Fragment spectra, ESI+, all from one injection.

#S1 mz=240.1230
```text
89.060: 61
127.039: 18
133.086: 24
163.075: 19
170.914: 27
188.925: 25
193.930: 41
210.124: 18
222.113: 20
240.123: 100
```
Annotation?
The ion is C12H18NO4+. (p = 0.93). Retention time: 1.6 min.
Peaks: 89.060: C4H9O2+; 127.039: C6H7O3+; 133.086: C6H13O3+; 163.075: C10H11O2+; 222.113: C12H16NO3+; 240.123: C12H18NO4+ precursor

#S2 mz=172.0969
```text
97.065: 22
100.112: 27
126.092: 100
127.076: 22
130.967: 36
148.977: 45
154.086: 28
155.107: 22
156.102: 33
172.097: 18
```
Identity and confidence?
The ion is C8H14NO3+. (p = 0.98). Retention time: 1.6 min.
Peaks: 97.065: C6H9O+; 100.112: C6H14N+; 126.092: C7H12NO+; 127.076: C7H11O2+; 154.086: C8H12NO2+; 172.097: C8H14NO3+ precursor

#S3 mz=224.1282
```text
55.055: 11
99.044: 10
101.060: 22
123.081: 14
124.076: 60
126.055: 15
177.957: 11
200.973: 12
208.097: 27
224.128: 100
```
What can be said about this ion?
The ion is C12H18NO3+. (p = 0.99). Retention time: 1.6 min.
Peaks: 55.055: C4H7+; 99.044: C5H7O2+; 101.060: C5H9O2+; 123.081: C8H11O+; 124.076: C7H10NO+; 126.055: C6H8NO2+; 208.097: C11H14NO3+; 224.128: C12H18NO3+ precursor

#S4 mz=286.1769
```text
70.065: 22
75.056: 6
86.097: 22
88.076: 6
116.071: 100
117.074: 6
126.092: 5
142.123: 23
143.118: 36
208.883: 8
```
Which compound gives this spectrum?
Ion C13H24N3O4+, likely [M+H]+ of C13H23N3O4; structure open. (p = 0.93). Retention time: 1.7 min.
Peaks: 70.065: C4H8N+; 75.056: C2H7N2O+; 86.097: C5H12N+; 88.076: C4H10NO+; 116.071: C5H10NO2+; 126.092: C7H12NO+; 142.123: C8H16NO+; 143.118: C7H15N2O+
Chance of each structure for C13H23N3O4 [M+H]+: Gly-Ile-Pro, CCC(C)C(NC(=O)CN)C(=O)N1CCCC1C(=O)O: 0.46; Gly-Leu-Pro, CC(C)CC(NC(=O)CN)C(=O)N1CCCC1C(=O)O: 0.04; none of these: 0.50

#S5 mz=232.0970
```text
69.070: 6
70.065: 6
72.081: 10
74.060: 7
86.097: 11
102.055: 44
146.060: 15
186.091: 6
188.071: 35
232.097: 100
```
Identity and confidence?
The ion is C13H14NO3+. (p = 0.93). Retention time: 1.7 min.
Peaks: 69.070: C5H9+; 70.065: C4H8N+; 74.060: C3H8NO+; 102.055: C4H8NO2+; 146.060: C9H8NO+; 186.091: C12H12NO+; 188.071: C11H10NO2+; 232.097: C13H14NO3+ precursor

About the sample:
Organism or sample type: Homo sapiens
MS platform: Q Exactive
Study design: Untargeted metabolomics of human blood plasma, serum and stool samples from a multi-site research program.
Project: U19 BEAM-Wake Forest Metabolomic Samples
